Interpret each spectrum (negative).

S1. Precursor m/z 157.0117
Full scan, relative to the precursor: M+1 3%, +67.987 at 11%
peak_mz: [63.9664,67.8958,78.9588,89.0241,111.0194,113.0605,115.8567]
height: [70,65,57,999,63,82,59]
ion: [null,null,null,"C3H5O3-",null,null,null]
Identity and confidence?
Ion formula C4H6NaO5-; adduct and structure open. Another ion of the same compound would help confirm this. Estimated probability 0.91. RT 311 s. Energy setting: 35.

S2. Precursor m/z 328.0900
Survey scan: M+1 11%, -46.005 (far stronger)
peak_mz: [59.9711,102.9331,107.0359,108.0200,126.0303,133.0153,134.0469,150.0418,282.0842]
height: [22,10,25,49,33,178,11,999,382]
ion: [null,null,null,"C4H2N3O-",null,null,null,"C5H4N5O-","C10H12N5O5-"]
What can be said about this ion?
Ion formula C11H14N5O7-; adduct and structure open. Likely class: Purine nucleosides. Estimated probability 1.00. RT 238 s. Energy setting: 35.

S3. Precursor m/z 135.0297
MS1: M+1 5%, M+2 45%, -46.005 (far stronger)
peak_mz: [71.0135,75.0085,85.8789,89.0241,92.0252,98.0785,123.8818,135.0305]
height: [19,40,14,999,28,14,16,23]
ion: [null,"C2H3O3-",null,"C3H5O3-",null,null,null,"C4H7O5- precursor"]
What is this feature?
Ion formula C4H7O5-; adduct and structure open. Estimated probability 1.00. RT 194 s. Energy setting: 35.

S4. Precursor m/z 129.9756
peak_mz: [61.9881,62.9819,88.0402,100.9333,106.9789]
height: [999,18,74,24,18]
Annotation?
No confident match or formula. RT 315 s. Energy setting: 35.

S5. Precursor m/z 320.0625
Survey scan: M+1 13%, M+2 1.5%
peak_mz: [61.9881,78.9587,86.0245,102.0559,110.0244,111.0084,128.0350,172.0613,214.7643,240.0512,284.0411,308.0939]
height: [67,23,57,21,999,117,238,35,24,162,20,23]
ion: [null,null,"C3H4NO2-",null,"C5H4NO2-","C5H3O3-","C5H6NO3-",null,null,"C10H10NO6-",null,null]
What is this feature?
C11H14NO10-; most likely C11H15NO10 as [M-H]-. No structure assigned. Likely class: Carboxylic acids and derivatives. Estimated probability 0.99. RT 252 s. Energy setting: 35.
Candidates for C11H15NO10 [M-H]-, with the chance of each: O=C(O)CCC(NC(=O)CC(O)(CC(=O)O)C(=O)O)C(=O)O, p=0.47 | O=C(O)CCC(NC(=O)C(O)(CC(=O)O)CC(=O)O)C(=O)O, p=0.30 | something else, p=0.23

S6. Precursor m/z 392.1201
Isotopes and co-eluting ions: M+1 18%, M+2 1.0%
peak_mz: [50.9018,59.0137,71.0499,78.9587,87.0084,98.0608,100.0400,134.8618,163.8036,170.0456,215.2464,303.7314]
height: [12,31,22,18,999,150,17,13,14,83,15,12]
ion: [null,null,null,null,"C3H3O3-","C5H8NO-",null,null,null,"C7H8NO4-",null,null]
What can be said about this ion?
C15H22NO11-; most likely C15H23NO11 as [M-H]-. No structure assigned. Likely class: Organooxygen compounds. Estimated probability 0.92. RT 254 s. Energy setting: 35.
Candidates for C15H23NO11 [M-H]-, with the chance of each: CC(=O)NC1C(O)CC(O)(C(=O)O)OC1C(O)C(COC(C)=O)OC(C)=O, p=0.18 | CC(=O)NC1C(O)CC(O)(C(=O)O)OC1C(OC(C)=O)C(O)COC(C)=O, p=0.12 | CC(=O)NC(C(O)CC(=O)C(=O)O)C(O)C(OC(C)=O)C(O)COC(C)=O, p=0.03 | something else, p=0.67

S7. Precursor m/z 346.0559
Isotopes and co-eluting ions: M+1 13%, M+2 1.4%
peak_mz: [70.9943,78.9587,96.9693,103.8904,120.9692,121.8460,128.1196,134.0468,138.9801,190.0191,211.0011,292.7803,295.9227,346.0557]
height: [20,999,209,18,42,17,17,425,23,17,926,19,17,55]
ion: [null,"O3P- metaphosphate","H2O4P- dihydrogen phosphate",null,"C2H2O4P-",null,null,"C5H4N5- deprotonated adenine",null,null,"C5H8O7P- (*C1OC(CO)C(OP(=O)(O)O)C1O)",null,null,"C10H13N5O7P- precursor"]
What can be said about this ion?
Level 2: 3'-AMP | C10H14N5O7P | [M-H]- | n1(C2OC(CO)C(OP(=O)(O)O)C2O)cnc2c(N)ncnc21 Stereochemistry is not determined. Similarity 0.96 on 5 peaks. RT 241 s. Energy setting: 35.

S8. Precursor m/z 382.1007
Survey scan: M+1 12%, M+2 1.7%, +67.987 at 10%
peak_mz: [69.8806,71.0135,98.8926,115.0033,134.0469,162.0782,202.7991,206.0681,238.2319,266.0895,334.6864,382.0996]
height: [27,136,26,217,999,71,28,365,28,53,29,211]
ion: [null,"C3H3O2-",null,"C4H3O4- (*C(CC(=O)O)C(=O)O)","C5H4N5- deprotonated adenine","C7H8N5-",null,"C8H8N5O2-",null,"C10H12N5O4- (*Nc1ncnc2c1ncn2C1OC(CO)C(O)C1O)",null,"C14H16N5O8- precursor"]
Identity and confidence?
Putatively S-N6-succinyladenosine (C14H17N5O8, [M-H]-): OC1C(CO)OC(n2cnc3c(NC(CC(=O)O)C(=O)O)ncnc32)C1O. Compound class: Purine nucleosides. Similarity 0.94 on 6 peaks. RT 316 s. Energy setting: 35.

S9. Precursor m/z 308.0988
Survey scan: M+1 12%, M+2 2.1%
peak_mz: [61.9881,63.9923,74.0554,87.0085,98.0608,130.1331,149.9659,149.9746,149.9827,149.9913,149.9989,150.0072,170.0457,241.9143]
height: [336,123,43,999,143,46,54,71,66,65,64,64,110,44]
ion: [null,null,null,"C3H3O3-","C5H8NO-",null,null,null,null,null,null,null,"C7H8NO4-",null]
Identity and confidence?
Ion formula C11H18NO9-; adduct and structure open. Likely class: Organooxygen compounds. Estimated probability 1.00. RT 157 s. Energy setting: 35.

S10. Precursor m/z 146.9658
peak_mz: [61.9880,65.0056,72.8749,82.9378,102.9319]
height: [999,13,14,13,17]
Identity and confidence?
No confident match or formula. RT 161 s. Energy setting: 35.

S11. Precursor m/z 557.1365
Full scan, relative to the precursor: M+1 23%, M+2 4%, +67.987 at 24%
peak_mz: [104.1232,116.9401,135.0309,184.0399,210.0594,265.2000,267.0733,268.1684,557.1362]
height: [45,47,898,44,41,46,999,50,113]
ion: [null,null,"C5H3N4O-","C11H6NO2-",null,null,null,null,"C20H22N8NaO10- precursor"]
Which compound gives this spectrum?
Ion formula C20H22N8NaO10-; adduct and structure open. Another ion of the same compound would help confirm this. Estimated probability 0.97. RT 238 s. Energy setting: 35.

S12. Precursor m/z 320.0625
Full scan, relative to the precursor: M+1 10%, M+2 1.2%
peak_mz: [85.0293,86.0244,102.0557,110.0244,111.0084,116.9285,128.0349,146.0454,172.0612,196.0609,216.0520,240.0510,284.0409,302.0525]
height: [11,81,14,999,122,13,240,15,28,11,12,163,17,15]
ion: [null,"C3H4NO2-",null,"C5H4NO2-","C5H3O3-",null,"C5H6NO3-",null,null,null,null,"C10H10NO6-",null,null]
What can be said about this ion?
C11H14NO10-; most likely C11H15NO10 as [M-H]-. No structure assigned. Likely class: Carboxylic acids and derivatives. Estimated probability 1.00. RT 204 s. Energy setting: 35.
Candidates for C11H15NO10 [M-H]-, with the chance of each: O=C(O)CCC(NC(=O)CC(O)(CC(=O)O)C(=O)O)C(=O)O, p=0.47 | O=C(O)CCC(NC(=O)C(O)(CC(=O)O)CC(=O)O)C(=O)O, p=0.30 | something else, p=0.23

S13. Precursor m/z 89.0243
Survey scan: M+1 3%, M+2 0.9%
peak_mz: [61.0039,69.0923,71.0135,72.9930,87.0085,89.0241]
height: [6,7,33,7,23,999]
ion: [null,null,"C3H3O2-","C2HO3-",null,"C3H5O3- precursor"]
Annotation?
C3H5O3-; most likely C3H6O3 as [M-H]-. No structure assigned. Estimated probability 0.78. RT 274 s. Energy setting: 35.
Candidates for C3H6O3 [M-H]-, with the chance of each: Dihydroxyacetone, O=C(CO)CO, p=0.31 | Lactic acid, CC(O)C(=O)O, p=0.05 | something else, p=0.64

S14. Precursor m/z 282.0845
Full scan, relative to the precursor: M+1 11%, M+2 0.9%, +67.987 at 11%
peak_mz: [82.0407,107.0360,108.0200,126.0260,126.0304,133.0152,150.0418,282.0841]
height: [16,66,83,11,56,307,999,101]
ion: [null,"C4H3N4-","C4H2N3O-",null,"C4H4N3O2-",null,"C5H4N5O-","C10H12N5O5- precursor"]
Best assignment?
Ion formula C10H12N5O5-; adduct and structure open. Likely class: Purine nucleosides. Estimated probability 1.00. RT 234 s. Energy setting: 35.

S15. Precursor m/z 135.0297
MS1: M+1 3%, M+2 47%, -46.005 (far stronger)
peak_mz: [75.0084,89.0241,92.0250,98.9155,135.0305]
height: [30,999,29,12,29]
ion: [null,"C3H5O3-",null,null,"C4H7O5- precursor"]
Annotation?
Ion formula C4H7O5-; adduct and structure open. May be an in-source fragment. Estimated probability 1.00. RT 166 s. Energy setting: 35.

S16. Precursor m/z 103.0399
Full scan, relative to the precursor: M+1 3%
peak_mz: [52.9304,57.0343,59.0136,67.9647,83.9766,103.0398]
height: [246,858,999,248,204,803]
ion: [null,"C3H5O-","C2H3O2-",null,null,"C4H7O3- precursor"]
Identity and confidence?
Ion formula C4H7O3-; adduct and structure open. Estimated probability 0.98. RT 187 s. Energy setting: 35.

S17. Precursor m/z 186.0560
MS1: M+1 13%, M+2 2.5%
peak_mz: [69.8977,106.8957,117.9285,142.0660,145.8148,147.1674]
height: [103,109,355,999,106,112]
ion: [null,null,null,"C10H8N-",null,null]
What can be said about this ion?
C11H8NO2-; most likely C11H9NO2 as [M-H]-. No structure assigned. Estimated probability 0.99. RT 329 s. Energy setting: 35.
Candidates for C11H9NO2 [M-H]-, with the chance of each: 3-amino-2-naphthoic acid, Nc1cc2ccccc2cc1C(=O)O, p=0.21 | Indoleacrylic acid, O=C(O)C=Cc1c[nH]c2ccccc12, p=0.04 | something else, p=0.75

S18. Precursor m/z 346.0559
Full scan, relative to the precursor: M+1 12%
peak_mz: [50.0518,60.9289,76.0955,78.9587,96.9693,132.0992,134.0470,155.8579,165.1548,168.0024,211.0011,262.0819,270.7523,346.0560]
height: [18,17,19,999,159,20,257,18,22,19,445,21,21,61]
ion: [null,null,null,"O3P-","H2O4P-",null,"C5H4N5-",null,null,null,"C5H8O7P-",null,null,"C10H13N5O7P- precursor"]
Identity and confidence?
Ion formula C10H13N5O7P-; adduct and structure open. Likely class: Purine nucleotides. Estimated probability 1.00. RT 199 s. Energy setting: 35.

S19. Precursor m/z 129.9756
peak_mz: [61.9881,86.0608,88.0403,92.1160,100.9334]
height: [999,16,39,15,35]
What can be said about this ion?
Unassigned. RT 343 s. Energy setting: 35.

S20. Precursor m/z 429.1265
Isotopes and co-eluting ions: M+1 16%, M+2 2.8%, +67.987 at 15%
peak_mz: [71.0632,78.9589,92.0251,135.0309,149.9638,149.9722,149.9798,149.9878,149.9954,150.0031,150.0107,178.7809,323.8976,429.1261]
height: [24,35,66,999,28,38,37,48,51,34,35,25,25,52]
ion: [null,null,"C4H2N3-","C5H3N4O-",null,null,null,null,null,null,null,null,null,"C16H21N4O10- precursor"]
Annotation?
C16H21N4O10-; most likely C16H22N4O10 as [M-H]-. No structure assigned. Estimated probability 0.94. RT 247 s. Energy setting: 35.
Candidates for C16H22N4O10 [M-H]-, with the chance of each: O=c1[nH]cnc2c1ncn2C1OC(CO)C(OC2OC(CO)C(O)C(O)C2O)C1O, p=0.13 | something else, p=0.87

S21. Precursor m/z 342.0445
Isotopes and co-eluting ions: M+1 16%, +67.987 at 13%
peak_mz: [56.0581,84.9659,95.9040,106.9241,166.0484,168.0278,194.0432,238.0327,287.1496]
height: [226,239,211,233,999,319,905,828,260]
ion: [null,null,null,null,"C6H9NNaO3-","C5H7NNaO4-","C7H9NNaO4-","C8H9NNaO6-",null]
What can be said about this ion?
C11H13NNaO10-; most likely C11H15NO10 as [M+Na-2H]-. No structure assigned. Likely class: Carboxylic acids and derivatives. Another ion of the same compound would help confirm this. Estimated probability 0.93. RT 207 s. Energy setting: 35.

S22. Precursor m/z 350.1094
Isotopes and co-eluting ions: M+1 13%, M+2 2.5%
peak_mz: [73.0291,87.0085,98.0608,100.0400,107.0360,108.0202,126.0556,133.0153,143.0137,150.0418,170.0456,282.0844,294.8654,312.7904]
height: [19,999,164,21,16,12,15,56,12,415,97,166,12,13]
ion: [null,"C3H3O3-","C5H8NO-",null,null,null,null,null,null,null,"C7H8NO4-",null,null,null]
Which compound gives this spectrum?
C13H20NO10-; most likely C13H21NO10 as [M-H]-. No structure assigned. Likely class: Organooxygen compounds. Estimated probability 0.96. RT 238 s. Energy setting: 35.
Candidates for C13H21NO10 [M-H]-, with the chance of each: N-Acetyl-9-O-acetylneuraminic acid, CC(=O)NC1C(O)CC(O)(C(=O)O)OC1C(O)C(O)COC(C)=O, p=0.47 | 7-O-Acetyl-N-acetylneuraminic acid, CC(=O)NC1C(O)CC(O)(C(=O)O)OC1C(OC(C)=O)C(O)CO, p=0.10 | CC(=O)NC(C(O)CC(=O)C(=O)O)C(O)C(O)C(O)COC(C)=O, p=0.05 | CC(=O)NC1C(O)CC(O)(C(=O)O)OC1C(O)C(CO)OC(C)=O, p=0.04 | CC(=O)NC1C(OC(C)=O)CC(O)(C(=O)O)OC1C(O)C(O)CO, p=0.03 | something else, p=0.31

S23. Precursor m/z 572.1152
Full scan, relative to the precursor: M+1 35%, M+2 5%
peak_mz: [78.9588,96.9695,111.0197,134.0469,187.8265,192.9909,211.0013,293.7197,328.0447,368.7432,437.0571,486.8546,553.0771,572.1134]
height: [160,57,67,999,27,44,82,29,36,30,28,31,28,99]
ion: ["O3P-","H2O4P-","C4H3N2O2-","C5H4N5-",null,null,null,null,null,null,null,null,null,"C19H23N7O12P- precursor"]
What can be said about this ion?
C19H23N7O12P-; most likely C19H24N7O12P as [M-H]-. No structure assigned. Estimated probability 0.97. RT 285 s. Energy setting: 35.
Candidates for C19H24N7O12P [M-H]-, with the chance of each: Nc1ncnc2c1ncn2C1OC(CO)C(OP(=O)(O)OCC2OC(n3ccc(=O)[nH]c3=O)C(O)C2O)C1O, p=0.48 | Uridylyladenosine, Nc1ncnc2c1ncn2C1OC(COP(=O)(O)OC2C(CO)OC(n3ccc(=O)[nH]c3=O)C2O)C(O)C1O, p=0.15 | Nc1ncnc2c1ncn2C1OC(CO)C(O)C1OP(=O)(O)OCC1OC(n2ccc(=O)[nH]c2=O)C(O)C1O, p=0.07 | Nc1ncnc2c1ncn2C1OC(COP(=O)(O)OC2C(O)C(CO)OC2n2ccc(O)nc2=O)C(O)C1O, p=0.05 | something else, p=0.25

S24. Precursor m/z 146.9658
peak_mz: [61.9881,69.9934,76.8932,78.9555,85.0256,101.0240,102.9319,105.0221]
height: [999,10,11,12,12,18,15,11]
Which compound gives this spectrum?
Unassigned. RT 327 s. Energy setting: 35.

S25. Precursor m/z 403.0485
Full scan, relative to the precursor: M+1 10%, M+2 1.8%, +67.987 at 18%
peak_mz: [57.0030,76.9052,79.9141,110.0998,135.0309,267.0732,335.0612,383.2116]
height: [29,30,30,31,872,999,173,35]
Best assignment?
No annotation. RT 237 s. Energy setting: 35.

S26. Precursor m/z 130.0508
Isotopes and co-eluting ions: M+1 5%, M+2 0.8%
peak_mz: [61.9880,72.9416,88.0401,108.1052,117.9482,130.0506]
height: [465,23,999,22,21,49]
ion: [null,null,"C3H6NO2-",null,null,"C5H8NO3- precursor"]
Identity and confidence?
Ion formula C5H8NO3-; adduct and structure open. Likely class: Carboxylic acids and derivatives. Estimated probability 0.92. RT 151 s. Energy setting: 35.

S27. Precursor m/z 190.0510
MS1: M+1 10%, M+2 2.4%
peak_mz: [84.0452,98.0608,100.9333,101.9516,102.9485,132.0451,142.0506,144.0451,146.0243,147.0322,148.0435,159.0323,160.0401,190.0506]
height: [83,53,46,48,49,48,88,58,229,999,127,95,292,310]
ion: [null,null,null,null,null,"C8H6NO-",null,"C9H6NO-",null,"C8H5NO2-•",null,null,"C9H6NO2-","C10H8NO3- precursor"]
Which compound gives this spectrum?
Ion formula C10H8NO3-; adduct and structure open. Estimated probability 1.00. RT 344 s. Energy setting: 35.

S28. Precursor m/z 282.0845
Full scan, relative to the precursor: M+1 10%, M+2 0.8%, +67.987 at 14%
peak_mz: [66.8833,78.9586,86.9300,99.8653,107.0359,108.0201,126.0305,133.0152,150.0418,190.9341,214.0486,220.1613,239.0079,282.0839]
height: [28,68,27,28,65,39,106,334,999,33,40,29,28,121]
ion: [null,null,null,null,"C4H3N4-","C4H2N3O-","C4H4N3O2-",null,"C5H4N5O- (*n1cnc2c(O)nc(=N)[nH]c21)",null,null,null,null,"C10H12N5O5- precursor"]
Annotation?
Guanosine, C10H13N5O5, [M-H]-, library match (level 2). SMILES C1(n2cnc3c(O)nc(=N)[nH]c32)OC(CO)C(O)C1O. Belongs to Nucleosides, nucleotides, and analogues / Purine nucleosides. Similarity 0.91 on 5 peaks. RT 177 s. Energy setting: 35.

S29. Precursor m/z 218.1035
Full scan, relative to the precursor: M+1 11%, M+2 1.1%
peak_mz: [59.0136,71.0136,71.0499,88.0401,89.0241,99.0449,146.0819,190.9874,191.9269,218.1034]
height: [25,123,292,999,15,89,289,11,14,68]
ion: ["C2H3O2- acetate or sugar cross-ring ion","C3H3O2-","C4H7O- (*C(C)(C)CO)","C3H6NO2-",null,"C5H7O2-","C6H12NO3- (*NC(=O)C(O)C(C)(C)CO)",null,null,"C9H16NO5- precursor"]
Annotation?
[M-H]- of pantothenic acid (C9H17NO5); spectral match. CC(C)(CO)C(O)C(=O)NCCC(=O)O. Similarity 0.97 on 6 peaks. RT 294 s. Energy setting: 35.

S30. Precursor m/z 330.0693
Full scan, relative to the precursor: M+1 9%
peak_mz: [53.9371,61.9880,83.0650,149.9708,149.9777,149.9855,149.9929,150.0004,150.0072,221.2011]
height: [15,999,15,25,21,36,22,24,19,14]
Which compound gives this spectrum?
No annotation. RT 187 s. Energy setting: 35.

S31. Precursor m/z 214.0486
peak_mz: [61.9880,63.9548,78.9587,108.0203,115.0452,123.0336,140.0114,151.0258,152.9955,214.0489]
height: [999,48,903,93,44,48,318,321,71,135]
ion: [null,null,"O3P-",null,null,null,"C2H7NO4P-",null,"C3H6O5P-","C5H13NO6P- precursor"]
Which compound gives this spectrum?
Ion formula C5H13NO6P-; adduct and structure open. Likely class: Glycerophospholipids. Estimated probability 0.98. RT 146 s. Energy setting: 35.

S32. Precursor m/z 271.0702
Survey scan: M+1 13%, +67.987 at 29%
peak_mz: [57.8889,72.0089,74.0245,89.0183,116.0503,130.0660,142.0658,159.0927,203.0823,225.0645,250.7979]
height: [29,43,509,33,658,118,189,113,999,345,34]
ion: [null,"C2H2NO2-","C2H4NO2-",null,"C8H6N-","C9H8N-","C10H8N-","C10H11N2-","C11H11N2O2-","C11H10N2NaO2-",null]
Annotation?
Ion formula C12H12N2NaO4-; adduct and structure open. Another ion of the same compound would help confirm this. Estimated probability 0.95. RT 322 s. Energy setting: 35.

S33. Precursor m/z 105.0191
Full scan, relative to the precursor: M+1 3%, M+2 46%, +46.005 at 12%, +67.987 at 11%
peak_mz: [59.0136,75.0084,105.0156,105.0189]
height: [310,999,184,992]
ion: ["C2H3O2-","C2H3O3-",null,"C3H5O4- precursor"]
What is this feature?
Ion formula C3H5O4-; adduct and structure open. Likely class: Organooxygen compounds. Estimated probability 0.99. RT 165 s. Energy setting: 35.

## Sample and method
Source: Homo sapiens
Mass spectrometer: Thermo Fusion Tribrid Orbitrap
This injection: material: colon biopsy; clinical group: non-IBD control; treatment: none (non-IBD control); sample source: Biopsy; chromatography: Reversed phase; ACQUITY UPLC CSH C18 (100 x 1 mm, 1.7 um); factor: Control
Title: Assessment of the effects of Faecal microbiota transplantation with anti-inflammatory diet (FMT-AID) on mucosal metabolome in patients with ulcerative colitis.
